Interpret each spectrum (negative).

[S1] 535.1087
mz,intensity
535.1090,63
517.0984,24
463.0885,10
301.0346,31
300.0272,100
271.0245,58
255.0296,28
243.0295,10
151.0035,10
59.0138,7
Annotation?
Ion C24H23O14-, likely [M-H]- of C24H24O14; structure open. Class: Flavonoids. Energy setting: 27.5.
Possible structures for C24H24O14 [M-H]- (probability): O=C(CCO)OCC1OC(Oc2c(-c3ccc(O)c(O)c3)oc3cc(O)cc(O)c3c2=O)C(O)C(O)C1O (in silico) 13%; something else 87%
Peaks: m/z 535.1090 C24H23O14- precursor; m/z 517.0984 C24H21O13- (loss of H2O); m/z 463.0885 C21H19O12- (loss of C3H4O2); m/z 300.0272 C15H8O7-•; m/z 243.0295 C13H7O5-; m/z 59.0138 C2H3O2-

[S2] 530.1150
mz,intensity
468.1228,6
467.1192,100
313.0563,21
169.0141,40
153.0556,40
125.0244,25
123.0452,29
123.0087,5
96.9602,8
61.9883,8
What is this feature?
Formula only (level 4): C21H25NO15, [M-H]-. Energy setting: 27.5.
Peaks: m/z 313.0563 C13H13O9-; m/z 169.0141 C7H5O5-; m/z 153.0556 C8H9O3-; m/z 125.0244 C6H5O3-; m/z 123.0452 C7H7O2-

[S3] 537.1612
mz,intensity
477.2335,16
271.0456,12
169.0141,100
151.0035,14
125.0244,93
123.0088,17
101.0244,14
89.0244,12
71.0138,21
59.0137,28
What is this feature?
The ion is C25H29O13-. Energy setting: 27.5.
Peaks: m/z 271.0456 C11H11O8-; m/z 169.0141 C7H5O5-; m/z 125.0244 C6H5O3-; m/z 101.0244 C4H5O3-; m/z 89.0244 C3H5O3-; m/z 71.0138 C3H3O2-; m/z 59.0137 C2H3O2-

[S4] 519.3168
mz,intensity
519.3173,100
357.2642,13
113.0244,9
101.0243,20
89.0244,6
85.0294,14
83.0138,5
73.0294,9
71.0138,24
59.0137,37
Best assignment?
The ion is C26H47O10-. Energy setting: 27.5.
Peaks: m/z 519.3173 C26H47O10- precursor; m/z 357.2642 C20H37O5-; m/z 113.0244 C5H5O3-; m/z 101.0243 C4H5O3-; m/z 89.0244 C3H5O3-; m/z 85.0294 C4H5O2-; m/z 83.0138 C4H3O2-; m/z 73.0294 C3H5O2-; m/z 71.0138 C3H3O2-; m/z 59.0137 C2H3O2-

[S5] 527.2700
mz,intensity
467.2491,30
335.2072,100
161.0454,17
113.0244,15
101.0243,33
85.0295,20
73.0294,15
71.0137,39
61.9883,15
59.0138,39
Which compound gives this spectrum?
The ion is C23H43O13-. Class: Fatty Acyls. Energy setting: 27.5.
Peaks: m/z 467.2491 C21H39O11- (loss of C2H4O2); m/z 335.2072 C16H31O7-; m/z 161.0454 C6H9O5-; m/z 113.0244 C5H5O3-; m/z 101.0243 C4H5O3-; m/z 85.0295 C4H5O2-; m/z 73.0294 C3H5O2-; m/z 71.0137 C3H3O2-; m/z 59.0138 C2H3O2-

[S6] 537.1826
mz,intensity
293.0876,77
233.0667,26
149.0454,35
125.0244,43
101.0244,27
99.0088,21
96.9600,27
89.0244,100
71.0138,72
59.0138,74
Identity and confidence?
Ion C22H33O15-, likely [M+CH3COO]- of C20H30O13; structure open. Class: Organooxygen compounds. Energy setting: 27.5.
Possible structures (probability): Kelampayoside A, COc1cc(OC2OC(COC3OCC(O)(CO)C3O)C(O)C(O)C2O)cc(OC)c1OC as [M+CH3COO]- 13%; COc1cc(COC2OC(COC3OCC(O)(CO)C3O)C(O)C(O)C2O)cc(OC)c1OC as [M+HCOO]- 3%; COc1cc(OC)c(OC2OC(COC3OCC(O)(CO)C3O)C(O)C(O)C2O)c(OC)c1 as [M+CH3COO]- 3%; something else 81%
Peaks: m/z 293.0876 C11H17O9-; m/z 233.0667 C9H13O7-; m/z 149.0454 C5H9O5-; m/z 125.0244 C6H5O3-; m/z 101.0244 C4H5O3-; m/z 99.0088 C4H3O3-; m/z 89.0244 C3H5O3-; m/z 71.0138 C3H3O2-; m/z 59.0138 C2H3O2-

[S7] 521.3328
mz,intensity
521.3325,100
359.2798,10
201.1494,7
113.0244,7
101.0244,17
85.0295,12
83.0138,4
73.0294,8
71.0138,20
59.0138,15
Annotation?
Ion C26H49O10-, likely [M-H]- of C26H50O10; structure open. Energy setting: 27.5.
Peaks: m/z 521.3325 C26H49O10- precursor; m/z 359.2798 C20H39O5-; m/z 201.1494 C11H21O3-; m/z 113.0244 C5H5O3-; m/z 101.0244 C4H5O3-; m/z 85.0295 C4H5O2-; m/z 83.0138 C4H3O2-; m/z 73.0294 C3H5O2-; m/z 71.0138 C3H3O2-; m/z 59.0138 C2H3O2-

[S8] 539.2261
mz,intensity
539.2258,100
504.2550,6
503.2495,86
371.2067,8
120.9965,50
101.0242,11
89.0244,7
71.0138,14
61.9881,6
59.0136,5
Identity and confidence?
Ion C24H40ClO11-, likely [M+Cl]- of C24H40O11; structure open. Energy setting: 27.5.
Peaks: m/z 539.2258 C24H40ClO11- precursor; m/z 503.2495 C24H39O11- (loss of HCl); m/z 101.0242 C4H5O3-; m/z 89.0244 C3H5O3-; m/z 71.0138 C3H3O2-; m/z 59.0136 C2H3O2-

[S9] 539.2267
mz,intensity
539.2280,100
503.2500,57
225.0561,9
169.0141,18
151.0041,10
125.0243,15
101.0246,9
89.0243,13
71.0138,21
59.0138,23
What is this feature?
The ion is C24H40ClO11-. Energy setting: 27.5.
Peaks: m/z 539.2280 C24H40ClO11- precursor; m/z 503.2500 C24H39O11- (loss of HCl); m/z 225.0561 C14H9O3-; m/z 169.0141 C7H5O5-; m/z 125.0243 C6H5O3-; m/z 101.0246 C4H5O3-; m/z 89.0243 C3H5O3-; m/z 71.0138 C3H3O2-; m/z 59.0138 C2H3O2-

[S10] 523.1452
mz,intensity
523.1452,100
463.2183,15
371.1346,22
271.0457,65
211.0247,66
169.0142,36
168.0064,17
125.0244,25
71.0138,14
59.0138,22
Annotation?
Ion C24H27O13-, likely [M-H]- of C24H28O13; structure open. Energy setting: 27.5.
Peaks: m/z 523.1452 C24H27O13- precursor; m/z 371.1346 C17H23O9-; m/z 271.0457 C11H11O8-; m/z 211.0247 C9H7O6-; m/z 169.0142 C7H5O5-; m/z 168.0064 C7H4O5-•; m/z 125.0244 C6H5O3-; m/z 71.0138 C3H3O2-; m/z 59.0138 C2H3O2-

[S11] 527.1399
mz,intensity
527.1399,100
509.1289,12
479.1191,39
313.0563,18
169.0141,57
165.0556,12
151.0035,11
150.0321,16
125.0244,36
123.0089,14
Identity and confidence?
The ion is C23H27O14-. Energy setting: 27.5.
Peaks: m/z 527.1399 C23H27O14- precursor; m/z 479.1191 C22H23O12- (loss of CH4O2); m/z 313.0563 C13H13O9-; m/z 169.0141 C7H5O5-; m/z 165.0556 C9H9O3-; m/z 150.0321 C8H6O3-•; m/z 125.0244 C6H5O3-

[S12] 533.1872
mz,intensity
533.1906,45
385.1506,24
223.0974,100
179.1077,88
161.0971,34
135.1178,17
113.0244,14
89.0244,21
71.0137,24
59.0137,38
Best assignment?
The ion is C23H33O14-. Energy setting: 27.5.
Peaks: m/z 533.1906 C23H33O14- precursor; m/z 385.1506 C18H25O9-; m/z 223.0974 C12H15O4-; m/z 179.1077 C11H15O2-; m/z 161.0971 C11H13O-; m/z 135.1178 C10H15-; m/z 113.0244 C5H5O3-; m/z 89.0244 C3H5O3-; m/z 71.0137 C3H3O2-; m/z 59.0137 C2H3O2-

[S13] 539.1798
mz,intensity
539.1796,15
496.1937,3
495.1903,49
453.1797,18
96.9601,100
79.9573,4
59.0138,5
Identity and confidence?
Ion C22H35O13S-, likely [M-H]- of C22H36O13S; structure open. Energy setting: 27.5.
Peaks: m/z 539.1796 C22H35O13S- precursor; m/z 495.1903 C21H35O11S- (loss of CO2); m/z 453.1797 C19H33O10S- (loss of C3H2O3); m/z 96.9601 HO4S-; m/z 59.0138 C2H3O2-

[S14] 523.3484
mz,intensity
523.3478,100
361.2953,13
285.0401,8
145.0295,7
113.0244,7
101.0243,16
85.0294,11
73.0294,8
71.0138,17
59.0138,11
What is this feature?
Ion C26H51O10-, likely [M-H]- of C26H52O10; structure open. Class: Fatty Acyls. Energy setting: 27.5.
Peaks: m/z 523.3478 C26H51O10- precursor; m/z 361.2953 C20H41O5-; m/z 145.0295 C9H5O2-; m/z 113.0244 C5H5O3-; m/z 101.0243 C4H5O3-; m/z 85.0294 C4H5O2-; m/z 73.0294 C3H5O2-; m/z 71.0138 C3H3O2-; m/z 59.0138 C2H3O2-

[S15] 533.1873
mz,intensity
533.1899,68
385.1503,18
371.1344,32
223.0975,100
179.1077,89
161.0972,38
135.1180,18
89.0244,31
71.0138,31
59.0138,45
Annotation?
The ion is C23H33O14-. Energy setting: 27.5.
Peaks: m/z 533.1899 C23H33O14- precursor; m/z 385.1503 C18H25O9-; m/z 371.1344 C17H23O9-; m/z 223.0975 C12H15O4-; m/z 179.1077 C11H15O2-; m/z 161.0972 C11H13O-; m/z 135.1180 C10H15-; m/z 89.0244 C3H5O3-; m/z 71.0138 C3H3O2-; m/z 59.0138 C2H3O2-

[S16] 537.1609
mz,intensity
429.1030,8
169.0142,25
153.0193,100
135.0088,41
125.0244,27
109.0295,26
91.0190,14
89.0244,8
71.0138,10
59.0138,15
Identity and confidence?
Ion C25H29O13-, likely [M-H]- of C25H30O13; structure open. Energy setting: 27.5.
Possible structures for C25H30O13 [M-H]- (probability): O=C(OCc1ccccc1)c1c(O)cccc1OC1OC(COC2OCC(O)(CO)C2O)C(O)C(O)C1O 8%; O=C(OCc1ccccc1)c1c(O)cccc1OC1OC(CO)C(O)C(O)C1OC1OCC(O)(CO)C1O 6%; something else 86%
Peaks: m/z 169.0142 C7H5O5-; m/z 153.0193 C7H5O4-; m/z 125.0244 C6H5O3-; m/z 109.0295 C6H5O2-; m/z 89.0244 C3H5O3-; m/z 71.0138 C3H3O2-; m/z 59.0138 C2H3O2-

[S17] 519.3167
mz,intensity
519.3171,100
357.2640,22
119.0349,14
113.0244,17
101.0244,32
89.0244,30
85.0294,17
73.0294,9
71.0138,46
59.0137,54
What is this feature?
Ion C26H47O10-, likely [M-H]- of C26H48O10; structure open. Energy setting: 27.5.
Peaks: m/z 519.3171 C26H47O10- precursor; m/z 357.2640 C20H37O5-; m/z 119.0349 C4H7O4-; m/z 113.0244 C5H5O3-; m/z 101.0244 C4H5O3-; m/z 89.0244 C3H5O3-; m/z 85.0294 C4H5O2-; m/z 73.0294 C3H5O2-; m/z 71.0138 C3H3O2-; m/z 59.0137 C2H3O2-

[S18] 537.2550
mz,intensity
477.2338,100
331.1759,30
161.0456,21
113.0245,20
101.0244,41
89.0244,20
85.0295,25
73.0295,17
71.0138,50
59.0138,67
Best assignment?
The ion is C24H41O13-. Energy setting: 27.5.
Peaks: m/z 477.2338 C22H37O11- (loss of C2H4O2); m/z 331.1759 C16H27O7-; m/z 161.0456 C6H9O5-; m/z 113.0245 C5H5O3-; m/z 101.0244 C4H5O3-; m/z 89.0244 C3H5O3-; m/z 85.0295 C4H5O2-; m/z 73.0295 C3H5O2-; m/z 71.0138 C3H3O2-; m/z 59.0138 C2H3O2-

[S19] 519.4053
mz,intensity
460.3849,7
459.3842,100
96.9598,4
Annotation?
The ion is C32H55O5-. Energy setting: 27.5.
Peaks: m/z 459.3842 C30H51O3- (loss of C2H4O2)

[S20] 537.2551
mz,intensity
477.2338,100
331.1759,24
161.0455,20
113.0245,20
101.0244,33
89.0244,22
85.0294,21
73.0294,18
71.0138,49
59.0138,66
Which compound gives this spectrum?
The ion is C24H41O13-. Energy setting: 27.5.
Peaks: m/z 477.2338 C22H37O11- (loss of C2H4O2); m/z 331.1759 C16H27O7-; m/z 161.0455 C6H9O5-; m/z 113.0245 C5H5O3-; m/z 101.0244 C4H5O3-; m/z 89.0244 C3H5O3-; m/z 85.0294 C4H5O2-; m/z 73.0294 C3H5O2-; m/z 71.0138 C3H3O2-; m/z 59.0138 C2H3O2-

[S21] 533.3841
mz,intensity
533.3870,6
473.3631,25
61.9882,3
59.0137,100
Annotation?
The ion is C32H53O6-. Energy setting: 27.5.
Peaks: m/z 533.3870 C32H53O6- precursor; m/z 473.3631 C30H49O4- (loss of C2H4O2); m/z 59.0137 C2H3O2-

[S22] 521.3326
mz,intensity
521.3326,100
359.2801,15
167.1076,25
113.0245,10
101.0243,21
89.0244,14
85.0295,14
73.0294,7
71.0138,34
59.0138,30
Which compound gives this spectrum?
The ion is C26H49O10-. Energy setting: 27.5.
Peaks: m/z 521.3326 C26H49O10- precursor; m/z 359.2801 C20H39O5-; m/z 167.1076 C10H15O2-; m/z 113.0245 C5H5O3-; m/z 101.0243 C4H5O3-; m/z 89.0244 C3H5O3-; m/z 85.0295 C4H5O2-; m/z 73.0294 C3H5O2-; m/z 71.0138 C3H3O2-; m/z 59.0138 C2H3O2-

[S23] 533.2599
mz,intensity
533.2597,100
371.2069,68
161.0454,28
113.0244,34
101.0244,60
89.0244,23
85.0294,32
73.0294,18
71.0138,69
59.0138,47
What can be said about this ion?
The ion is C25H41O12-. Energy setting: 27.5.
Peaks: m/z 533.2597 C25H41O12- precursor; m/z 371.2069 C19H31O7-; m/z 161.0454 C6H9O5-; m/z 113.0244 C5H5O3-; m/z 101.0244 C4H5O3-; m/z 89.0244 C3H5O3-; m/z 85.0294 C4H5O2-; m/z 73.0294 C3H5O2-; m/z 71.0138 C3H3O2-; m/z 59.0138 C2H3O2-

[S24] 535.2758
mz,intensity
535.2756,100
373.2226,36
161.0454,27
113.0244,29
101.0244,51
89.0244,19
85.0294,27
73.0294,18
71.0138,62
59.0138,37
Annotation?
Level 3: related to the [M-H]- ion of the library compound, CC(O)C=CC1C(C)C(OC2OC(CO)C(O)C(O)C2O)C(O)CC1(C)C, with +C6H10O4 (+146.0579 Da). Ion C25H43O12-, neutral C25H44O12. The formula is firmer than the structure. Energy setting: 27.5.
Peaks: m/z 535.2756 C25H43O12- precursor; m/z 373.2226 C19H33O7-; m/z 161.0454 C6H9O5-; m/z 113.0244 C5H5O3-; m/z 101.0244 C4H5O3-; m/z 89.0244 C3H5O3-; m/z 85.0294 C4H5O2-; m/z 73.0294 C3H5O2-; m/z 71.0138 C3H3O2-; m/z 59.0138 C2H3O2-

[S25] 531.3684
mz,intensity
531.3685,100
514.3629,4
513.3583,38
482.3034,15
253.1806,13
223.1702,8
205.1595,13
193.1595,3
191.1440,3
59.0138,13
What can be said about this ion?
Ion C32H51O6-, likely [M-H]- of C32H52O6; structure open. Energy setting: 27.5.
Peaks: m/z 531.3685 C32H51O6- precursor; m/z 513.3583 C32H49O5- (loss of H2O); m/z 253.1806 C15H25O3-; m/z 223.1702 C14H23O2-; m/z 205.1595 C14H21O-; m/z 193.1595 C13H21O-; m/z 191.1440 C13H19O-; m/z 59.0138 C2H3O2-

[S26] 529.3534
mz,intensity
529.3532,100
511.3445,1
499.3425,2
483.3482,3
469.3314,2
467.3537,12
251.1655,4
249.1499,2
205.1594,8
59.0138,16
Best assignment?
The ion is C32H49O6-. Class: Prenol lipids. Energy setting: 27.5.
Peaks: m/z 529.3532 C32H49O6- precursor; m/z 511.3445 C32H47O5- (loss of H2O); m/z 499.3425 C31H47O5- (loss of CH2O); m/z 483.3482 C31H47O4- (loss of CH2O2); m/z 467.3537 C31H47O3- (loss of CH2O3); m/z 251.1655 C15H23O3-; m/z 249.1499 C15H21O3-; m/z 205.1594 C14H21O-; m/z 59.0138 C2H3O2-

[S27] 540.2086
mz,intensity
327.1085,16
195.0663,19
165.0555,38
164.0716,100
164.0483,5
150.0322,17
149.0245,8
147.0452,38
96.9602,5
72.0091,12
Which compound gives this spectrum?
Ion C25H34NO12-; neutral C25H35NO12, RDBE 9; structure open. Energy setting: 27.5.
Peaks: m/z 327.1085 C15H19O8-; m/z 195.0663 C10H11O4-; m/z 165.0555 C9H9O3-; m/z 164.0716 C9H10NO2-; m/z 150.0322 C8H6O3-•; m/z 149.0245 C8H5O3-; m/z 147.0452 C9H7O2-; m/z 72.0091 C2H2NO2-

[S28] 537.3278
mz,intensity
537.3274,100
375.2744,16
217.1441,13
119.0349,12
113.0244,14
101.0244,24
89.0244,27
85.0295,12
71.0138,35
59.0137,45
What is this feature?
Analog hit: a known compound | CCCCCCCCCCCCOC1OC(CO)C(OC2OC(CO)C(O)C(O)C2O)C(O)C1O | [M-H]- | delta +28.0313 | +C2H4. That gives C26H50O11 ([M-H]-). Most simply C2H4 more (chain two carbons longer, or two methyls), position undetermined. The link is tentative. Energy setting: 27.5.
Peaks: m/z 537.3274 C26H49O11- precursor; m/z 119.0349 C4H7O4-; m/z 113.0244 C5H5O3-; m/z 101.0244 C4H5O3-; m/z 89.0244 C3H5O3-; m/z 85.0295 C4H5O2-; m/z 71.0138 C3H3O2-; m/z 59.0137 C2H3O2-

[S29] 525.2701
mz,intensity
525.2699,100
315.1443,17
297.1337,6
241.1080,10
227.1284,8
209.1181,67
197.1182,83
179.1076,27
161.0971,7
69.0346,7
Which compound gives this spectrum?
The ion is C27H41O10-. Energy setting: 27.5.
Peaks: m/z 525.2699 C27H41O10- precursor; m/z 241.1080 C12H17O5-; m/z 209.1181 C12H17O3-; m/z 197.1182 C11H17O3-; m/z 179.1076 C11H15O2-; m/z 161.0971 C11H13O-; m/z 69.0346 C4H5O-

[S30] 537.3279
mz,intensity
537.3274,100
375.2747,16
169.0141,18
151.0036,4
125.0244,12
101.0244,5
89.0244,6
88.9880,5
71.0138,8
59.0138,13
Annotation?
Ion C26H49O11-, likely [M-H]- of C26H50O11; structure open. Energy setting: 27.5.
Peaks: m/z 537.3274 C26H49O11- precursor; m/z 375.2747 C20H39O6-; m/z 169.0141 C7H5O5-; m/z 125.0244 C6H5O3-; m/z 101.0244 C4H5O3-; m/z 89.0244 C3H5O3-; m/z 88.9880 C2HO4-; m/z 71.0138 C3H3O2-; m/z 59.0138 C2H3O2-

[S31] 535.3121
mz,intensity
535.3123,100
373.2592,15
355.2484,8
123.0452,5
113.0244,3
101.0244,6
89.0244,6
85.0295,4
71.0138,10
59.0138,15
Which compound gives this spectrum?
The ion is C26H47O11-. Energy setting: 27.5.
Peaks: m/z 535.3123 C26H47O11- precursor; m/z 373.2592 C20H37O6-; m/z 355.2484 C20H35O5-; m/z 123.0452 C7H7O2-; m/z 113.0244 C5H5O3-; m/z 101.0244 C4H5O3-; m/z 89.0244 C3H5O3-; m/z 85.0295 C4H5O2-; m/z 71.0138 C3H3O2-; m/z 59.0138 C2H3O2-

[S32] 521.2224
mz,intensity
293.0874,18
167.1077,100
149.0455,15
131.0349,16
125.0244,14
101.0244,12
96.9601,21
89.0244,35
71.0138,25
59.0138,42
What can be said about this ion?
The ion is C23H37O13-. Energy setting: 27.5.
Possible structures for C21H34O11 [M+CH3COO]- (probability): CC(C)=CCCC(C)=CC(=O)OC1OC(COC2OCC(O)C(O)C2O)C(O)C(O)C1O 11%; something else 89%
Peaks: m/z 293.0874 C11H17O9-; m/z 167.1077 C10H15O2-; m/z 149.0455 C5H9O5-; m/z 131.0349 C5H7O4-; m/z 125.0244 C6H5O3-; m/z 101.0244 C4H5O3-; m/z 89.0244 C3H5O3-; m/z 71.0138 C3H3O2-; m/z 59.0138 C2H3O2-

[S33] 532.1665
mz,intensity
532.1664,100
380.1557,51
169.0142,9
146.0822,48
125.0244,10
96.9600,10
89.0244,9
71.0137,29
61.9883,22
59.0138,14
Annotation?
The ion is C22H30NO14-. Energy setting: 27.5.
Peaks: m/z 532.1664 C22H30NO14- precursor; m/z 380.1557 C15H26NO10-; m/z 169.0142 C7H5O5-; m/z 146.0822 C6H12NO3-; m/z 125.0244 C6H5O3-; m/z 89.0244 C3H5O3-; m/z 71.0137 C3H3O2-; m/z 59.0138 C2H3O2-

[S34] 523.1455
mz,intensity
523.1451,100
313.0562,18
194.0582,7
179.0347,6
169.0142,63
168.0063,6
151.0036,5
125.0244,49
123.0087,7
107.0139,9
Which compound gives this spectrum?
Ion C24H27O13-, likely [M-H]- of C24H28O13; structure open. Energy setting: 27.5.
Possible structures for C24H28O13 [M-H]- (probability): COc1cc(C=CCO)cc(OC)c1OC1OC(COC(=O)c2cc(O)c(O)c(O)c2)C(O)C(O)C1O (in silico) 13%; something else 87%
Peaks: m/z 523.1451 C24H27O13- precursor; m/z 313.0562 C13H13O9-; m/z 194.0582 C10H10O4-•; m/z 179.0347 C9H7O4-; m/z 169.0142 C7H5O5-; m/z 125.0244 C6H5O3-

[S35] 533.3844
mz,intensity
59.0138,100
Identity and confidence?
The ion is C32H53O6-. Energy setting: 27.5.
Peaks: m/z 59.0138 C2H3O2-

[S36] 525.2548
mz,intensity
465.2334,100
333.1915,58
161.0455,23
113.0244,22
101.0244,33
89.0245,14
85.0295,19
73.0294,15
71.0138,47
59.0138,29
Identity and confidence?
The ion is C23H41O13-. Energy setting: 27.5.
Peaks: m/z 465.2334 C21H37O11- (loss of C2H4O2); m/z 333.1915 C16H29O7-; m/z 161.0455 C6H9O5-; m/z 113.0244 C5H5O3-; m/z 101.0244 C4H5O3-; m/z 89.0245 C3H5O3-; m/z 85.0295 C4H5O2-; m/z 73.0294 C3H5O2-; m/z 71.0138 C3H3O2-; m/z 59.0138 C2H3O2-

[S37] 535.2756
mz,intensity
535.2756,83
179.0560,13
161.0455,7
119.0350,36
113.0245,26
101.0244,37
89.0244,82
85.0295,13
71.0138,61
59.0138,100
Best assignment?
The ion is C25H43O12-. Energy setting: 27.5.
Peaks: m/z 535.2756 C25H43O12- precursor; m/z 179.0560 C6H11O6-; m/z 161.0455 C6H9O5-; m/z 119.0350 C4H7O4-; m/z 113.0245 C5H5O3-; m/z 101.0244 C4H5O3-; m/z 89.0244 C3H5O3-; m/z 85.0295 C4H5O2-; m/z 71.0138 C3H3O2-; m/z 59.0138 C2H3O2-

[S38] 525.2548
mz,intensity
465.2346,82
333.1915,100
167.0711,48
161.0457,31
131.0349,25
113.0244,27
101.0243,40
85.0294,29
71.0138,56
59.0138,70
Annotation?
The ion is C23H41O13-. Energy setting: 27.5.
Peaks: m/z 465.2346 C21H37O11- (loss of C2H4O2); m/z 333.1915 C16H29O7-; m/z 167.0711 C9H11O3-; m/z 161.0457 C6H9O5-; m/z 131.0349 C5H7O4-; m/z 113.0244 C5H5O3-; m/z 101.0243 C4H5O3-; m/z 85.0294 C4H5O2-; m/z 71.0138 C3H3O2-; m/z 59.0138 C2H3O2-

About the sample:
Organism listed for the study: Camellia sinensis
Mass spectrometer: Q Exactive
Study: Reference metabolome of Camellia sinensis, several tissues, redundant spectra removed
